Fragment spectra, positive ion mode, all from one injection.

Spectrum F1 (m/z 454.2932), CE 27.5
mass=313.2738, ab=100, annotation=C19H37O3+ (loss of C2H8NO4P); mass=57.0708, ab=27, annotation=C4H9+; mass=71.0864, ab=17, annotation=C5H11+; mass=95.0861, ab=12, annotation=C7H11+; mass=85.1019, ab=11, annotation=C6H13+; mass=81.0707, ab=7, annotation=C6H9+; mass=57.0344, ab=7, annotation=C3H5O+; mass=67.0551, ab=7, annotation=C5H7+; mass=83.0862, ab=6, annotation=C6H11+; mass=69.0707, ab=6, annotation=C5H9+
lysophosphatidylethanolamine; LPE 16:0; C21H44NO7P; [M+H]+.

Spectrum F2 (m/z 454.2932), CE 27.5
mass=313.2738, ab=100, annotation=C19H37O3+ (loss of C2H8NO4P); mass=62.0609, ab=24, annotation=C2H8NO+; mass=57.0708, ab=22, annotation=C4H9+; mass=71.0864, ab=14, annotation=C5H11+; mass=282.2794, ab=12, annotation=C18H36NO+ (loss of C3H9O6P); mass=85.1019, ab=9, annotation=C6H13+; mass=95.0862, ab=8, annotation=C7H11+; mass=155.0106, ab=7, annotation=C3H8O5P+; mass=81.0706, ab=7, annotation=C6H9+; mass=98.9847, ab=6, annotation=H4O4P+
Lipid: LPE 16:0 (C21H44NO7P, [M+H]+).

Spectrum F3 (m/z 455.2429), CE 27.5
mass=247.1329, ab=100, annotation=C15H19O3+; mass=205.0862, ab=97, annotation=C12H13O3+; mass=161.0600, ab=54, annotation=C10H9O2+; mass=163.0755, ab=54, annotation=C10H11O2+; mass=177.0911, ab=48, annotation=C11H13O2+; mass=437.2332, ab=39, annotation=C27H33O5+ (loss of H2O); mass=71.0499, ab=36, annotation=C4H7O+; mass=455.2440, ab=31, annotation=precursor; mass=121.0650, ab=30, annotation=C8H9O+; mass=135.0806, ab=28, annotation=C9H11O+
Composition C27H35O6+; not identified further.

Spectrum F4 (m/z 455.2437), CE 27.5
mass=175.0757, ab=100, annotation=C11H11O2+; mass=247.1330, ab=96, annotation=C15H19O3+; mass=455.2441, ab=44, annotation=precursor; mass=191.1066, ab=42, annotation=C12H15O2+; mass=437.2327, ab=40, annotation=C27H33O5+ (loss of H2O); mass=161.0598, ab=35, annotation=C10H9O2+; mass=409.2391, ab=30, annotation=C26H33O4+ (loss of CH2O2); mass=163.0753, ab=30, annotation=C10H11O2+; mass=105.0703, ab=28, annotation=C8H9+; mass=229.1218, ab=27
Composition C27H35O6+; not identified further.

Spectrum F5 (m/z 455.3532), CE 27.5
mass=149.0599, ab=100, annotation=C9H9O2+; mass=150.0632, ab=56; mass=205.1226, ab=54, annotation=C13H17O2+; mass=95.0861, ab=50, annotation=C7H11+; mass=119.0859, ab=45, annotation=C9H11+; mass=191.1798, ab=42, annotation=C14H23+; mass=201.1639, ab=36, annotation=C15H21+; mass=206.1257, ab=31; mass=105.0703, ab=28, annotation=C8H9+; mass=107.0859, ab=26, annotation=C8H11+
Composition C30H47O3+; not identified further.

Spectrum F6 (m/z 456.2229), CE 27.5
mass=147.0442, ab=100, annotation=C9H7O2+; mass=179.0705, ab=81, annotation=C10H11O3+; mass=119.0495, ab=24, annotation=C8H7O+; mass=91.0549, ab=20, annotation=C7H7+; mass=259.1331, ab=11, annotation=C16H19O3+ (loss of C6H15NO6); mass=85.0291, ab=9, annotation=C4H5O2+; mass=133.0652, ab=5, annotation=C9H9O+; mass=97.0291, ab=4; mass=161.0601, ab=4; mass=105.0705, ab=4
Ion C22H34NO9+, likely [M+NH4]+ of C22H30O9; structure open.

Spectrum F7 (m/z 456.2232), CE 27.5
mass=147.0442, ab=100, annotation=C9H7O2+; mass=179.0705, ab=78, annotation=C10H11O3+; mass=119.0495, ab=24, annotation=C8H7O+; mass=91.0548, ab=19, annotation=C7H7+; mass=85.0292, ab=11, annotation=C4H5O2+; mass=133.0649, ab=7, annotation=C9H9O+; mass=105.0704, ab=7, annotation=C8H9+; mass=95.0860, ab=6, annotation=C7H11+; mass=191.1794, ab=5, annotation=C14H23+; mass=119.0857, ab=4, annotation=C9H11+
Ion C22H34NO9+, likely [M+NH4]+ of C22H30O9; structure open.

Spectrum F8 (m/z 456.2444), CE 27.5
mass=59.0500, ab=100, annotation=C3H7O+; mass=191.1643, ab=54, annotation=C10H23O3+; mass=115.1122, ab=30, annotation=C7H15O+; mass=85.0291, ab=21, annotation=C4H5O2+; mass=57.0708, ab=14, annotation=C4H9+; mass=127.0394, ab=10, annotation=C6H7O3+; mass=87.0085, ab=8, annotation=C3H3O3+; mass=69.0344, ab=8, annotation=C4H5O+; mass=105.0186, ab=7, annotation=C3H5O4+; mass=81.0343, ab=7, annotation=C5H5O+
Ion C19H38NO11+, likely [M+NH4]+ of C19H34O11; structure open. Class: Fatty Acyls.

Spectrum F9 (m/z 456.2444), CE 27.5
mass=59.0501, ab=100, annotation=C3H7O+; mass=191.1644, ab=49, annotation=C10H23O3+; mass=115.1122, ab=30, annotation=C7H15O+; mass=85.0291, ab=18, annotation=C4H5O2+; mass=57.0708, ab=13, annotation=C4H9+; mass=127.0393, ab=9, annotation=C6H7O3+; mass=87.0083, ab=8, annotation=C3H3O3+; mass=69.0343, ab=6, annotation=C4H5O+; mass=173.1541, ab=6, annotation=C10H21O2+; mass=105.0186, ab=6, annotation=C3H5O4+
Ion C19H38NO11+, likely [M+NH4]+ of C19H34O11; structure open. Class: Fatty Acyls.

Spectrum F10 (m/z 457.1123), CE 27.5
mass=439.1017, ab=100, annotation=C17H20N4O8P+ (loss of H2O); mass=243.0879, ab=51; mass=359.1352, ab=42, annotation=C17H19N4O5+ (loss of H3PO4); mass=172.0871, ab=30, annotation=C10H10N3+; mass=81.0342, ab=22, annotation=C5H5O+; mass=457.1077, ab=20; mass=216.0773, ab=17, annotation=C11H10N3O2+; mass=69.0344, ab=16, annotation=C4H5O+; mass=98.9848, ab=15; mass=99.0447, ab=12, annotation=C5H7O2+
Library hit: flavin mononucleotide; C17H21N4O9P; [M+H]+; Cc1cc2nc3c(=O)[nH]c(=O)nc-3n(CC(O)C(O)C(O)COP(=O)(O)O)c2cc1C. Class: Nucleosides, nucleotides, and analogues > Flavin nucleotides.

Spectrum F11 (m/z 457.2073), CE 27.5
mass=191.1432, ab=100, annotation=C13H19O+; mass=109.0654, ab=90, annotation=C7H9O+; mass=133.1015, ab=82, annotation=C10H13+; mass=159.1169, ab=60, annotation=C12H15+; mass=105.0704, ab=53, annotation=C8H9+; mass=135.0806, ab=53, annotation=C9H11O+; mass=131.0858, ab=51, annotation=C10H11+; mass=173.1327, ab=49, annotation=C13H17+; mass=85.0291, ab=42, annotation=C4H5O2+; mass=93.0704, ab=40, annotation=C7H9+
Ion C22H33O10+, likely [M+H]+ of C22H32O10; structure open.
Candidates for C22H32O10 [M+H]+, with the chance of each: CC1=CC(=O)CC(C)(C)C1C=CC(C)OC1OC(COC(=O)CC(=O)O)C(O)C(O)C1O (in silico) 8% | CC(=O)C=CC1=C(C)CC(OC2OC(COC(=O)CC(=O)O)C(O)C(O)C2O)CC1(C)C (in silico) 4% | other 88%

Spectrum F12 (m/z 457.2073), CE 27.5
mass=109.0652, ab=100, annotation=C7H9O+; mass=191.1432, ab=67, annotation=C13H19O+; mass=85.0291, ab=41, annotation=C4H5O2+; mass=135.0806, ab=38, annotation=C9H11O+; mass=127.0394, ab=26, annotation=C6H7O3+; mass=209.1541, ab=22, annotation=C13H21O2+; mass=97.0290, ab=17, annotation=C5H5O2+; mass=109.0290, ab=16, annotation=C6H5O2+; mass=81.0342, ab=16, annotation=C5H5O+; mass=69.0343, ab=15, annotation=C4H5O+
Composition C22H33O10+; not identified further.

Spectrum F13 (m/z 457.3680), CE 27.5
mass=411.3625, ab=100, annotation=C29H47O+ (loss of CH2O2); mass=95.0862, ab=66, annotation=C7H11+; mass=107.0862, ab=45, annotation=C8H11+; mass=121.1016, ab=36, annotation=C9H13+; mass=109.1018, ab=34, annotation=C8H13+; mass=163.1485, ab=31, annotation=C12H19+; mass=81.0707, ab=31, annotation=C6H9+; mass=203.1799, ab=29, annotation=C15H23+; mass=119.0859, ab=27, annotation=C9H11+; mass=93.0707, ab=25, annotation=C7H9+
Ion C30H49O3+, likely [M+H]+ of C30H48O3; structure open. Class: Prenol lipids.
Candidates for C30H48O3 [M+H]+, with the chance of each: Oleanolic acid, CC1(C)CCC2(C(=O)O)CCC3(C)C(=CCC4C5(C)CCC(O)C(C)(C)C5CCC43C)C2C1 30% | Ursolic acid, CC1CCC2(C(=O)O)CCC3(C)C(=CCC4C5(C)CCC(O)C(C)(C)C5CCC43C)C2C1C 15% | CC(C)=C1CCC2(C(=O)O)CCC3(C)C(CCC4C5(C)CCC(O)C(C)(C)C5CCC43C)C12 8% | 28-oxoallobetulin, CC1(C)CCC23CCC4(C)C(CCC5C6(C)CCC(O)C(C)(C)C6CCC54C)C2C1OC3=O 4% | Maprounic acid, CC1(C)CCC2(C(=O)O)CC=C3C(C)(CCC4C3(C)CCC3C(C)(C)C(O)CCC43C)C2C1 3% | other 40%

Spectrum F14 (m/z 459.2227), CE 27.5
mass=175.1483, ab=100, annotation=C13H19+; mass=133.1013, ab=54, annotation=C10H13+; mass=119.0858, ab=40, annotation=C9H11+; mass=95.0861, ab=13, annotation=C7H11+; mass=105.0704, ab=11, annotation=C8H9+; mass=135.1172, ab=11, annotation=C10H15+; mass=107.0860, ab=10, annotation=C8H11+; mass=85.0291, ab=9, annotation=C4H5O2+; mass=81.0706, ab=8, annotation=C6H9+; mass=193.1596, ab=7, annotation=C13H21O+
Composition C22H35O10+; not identified further.

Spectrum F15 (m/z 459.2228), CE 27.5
mass=175.1483, ab=100, annotation=C13H19+; mass=133.1013, ab=52, annotation=C10H13+; mass=119.0859, ab=38, annotation=C9H11+; mass=95.0861, ab=15, annotation=C7H11+; mass=105.0704, ab=12, annotation=C8H9+; mass=135.1170, ab=12, annotation=C10H15+; mass=81.0706, ab=11, annotation=C6H9+; mass=107.0859, ab=11, annotation=C8H11+; mass=193.1601, ab=10, annotation=C13H21O+; mass=85.0291, ab=9, annotation=C4H5O2+
Composition C22H35O10+; not identified further.

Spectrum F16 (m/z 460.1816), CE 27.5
mass=195.1019, ab=100, annotation=C11H15O3+; mass=85.0291, ab=63, annotation=C4H5O2+; mass=127.0393, ab=50, annotation=C6H7O3+; mass=109.0290, ab=27, annotation=C6H5O2+; mass=81.0343, ab=26, annotation=C5H5O+; mass=97.0290, ab=26, annotation=C5H5O2+; mass=69.0344, ab=25, annotation=C4H5O+; mass=145.0495, ab=24, annotation=C6H9O4+; mass=163.0756, ab=24, annotation=C10H11O2+; mass=154.0626, ab=23, annotation=C8H10O3+•
Ion C20H30NO11+, likely [M+NH4]+ of C20H26O11; structure open.
Candidates for C20H26O11 [M+NH4]+, with the chance of each: C=CCc1cc(OC)c(OC2OC(COC(=O)CC(=O)O)C(O)C(O)C2O)c(OC)c1 (in silico) 11% | other 89%

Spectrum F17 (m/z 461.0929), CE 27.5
mass=127.0393, ab=100, annotation=C6H7O3+; mass=85.0291, ab=78, annotation=C4H5O2+; mass=81.0342, ab=63, annotation=C5H5O+; mass=69.0343, ab=42, annotation=C4H5O+; mass=109.0289, ab=40, annotation=C6H5O2+; mass=207.0656, ab=20, annotation=C11H11O4+; mass=99.0446, ab=19, annotation=C5H7O2+; mass=87.0083, ab=17, annotation=C3H3O3+; mass=97.0291, ab=16, annotation=C5H5O2+; mass=149.0238, ab=15, annotation=C8H5O3+
Tentative composition C18H21O14+.

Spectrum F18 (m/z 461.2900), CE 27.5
mass=91.0549, ab=100, annotation=C7H7+; mass=67.0551, ab=93, annotation=C5H7+; mass=81.0707, ab=89, annotation=C6H9+; mass=105.0704, ab=89, annotation=C8H9+; mass=131.0856, ab=88, annotation=C10H11+; mass=93.0705, ab=79, annotation=C7H9+; mass=79.0550, ab=74, annotation=C6H7+; mass=129.0702, ab=65, annotation=C10H9+; mass=443.2800, ab=64, annotation=C27H39O5+ (loss of H2O); mass=95.0862, ab=57, annotation=C7H11+
Composition C27H41O6+; not identified further.

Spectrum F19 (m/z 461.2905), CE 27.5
mass=399.2538, ab=100, annotation=C25H35O4+ (loss of C2H6O2); mass=67.0551, ab=70, annotation=C5H7+; mass=91.0549, ab=57, annotation=C7H7+; mass=81.0706, ab=56, annotation=C6H9+; mass=105.0704, ab=50, annotation=C8H9+; mass=79.0550, ab=46, annotation=C6H7+; mass=93.0706, ab=41, annotation=C7H9+; mass=443.2801, ab=40, annotation=C27H39O5+ (loss of H2O); mass=131.0859, ab=39, annotation=C10H11+; mass=109.1016, ab=39, annotation=C8H13+
Composition C27H41O6+; not identified further.

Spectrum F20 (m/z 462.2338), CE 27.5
mass=198.1127, ab=100, annotation=C10H16NO3+; mass=348.1653, ab=87, annotation=C15H26NO8+ (loss of C6H10O2); mass=86.0608, ab=52, annotation=C4H8NO+; mass=116.1075, ab=16, annotation=C6H14NO+; mass=115.0393, ab=15, annotation=C5H7O3+; mass=71.0500, ab=14, annotation=C4H7O+; mass=330.1552, ab=12, annotation=C15H24NO7+ (loss of C6H12O3); mass=53.0396, ab=10, annotation=C4H5+; mass=109.0652, ab=10, annotation=C7H9O+; mass=133.0498, ab=10, annotation=C5H9O4+
Composition C21H36NO10+; not identified further.

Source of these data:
Study organism: Helianthus annuus
Instrument: Q Exactive
Project: Reference metabolome of Helianthus annuus, several tissues, redundant spectra removed
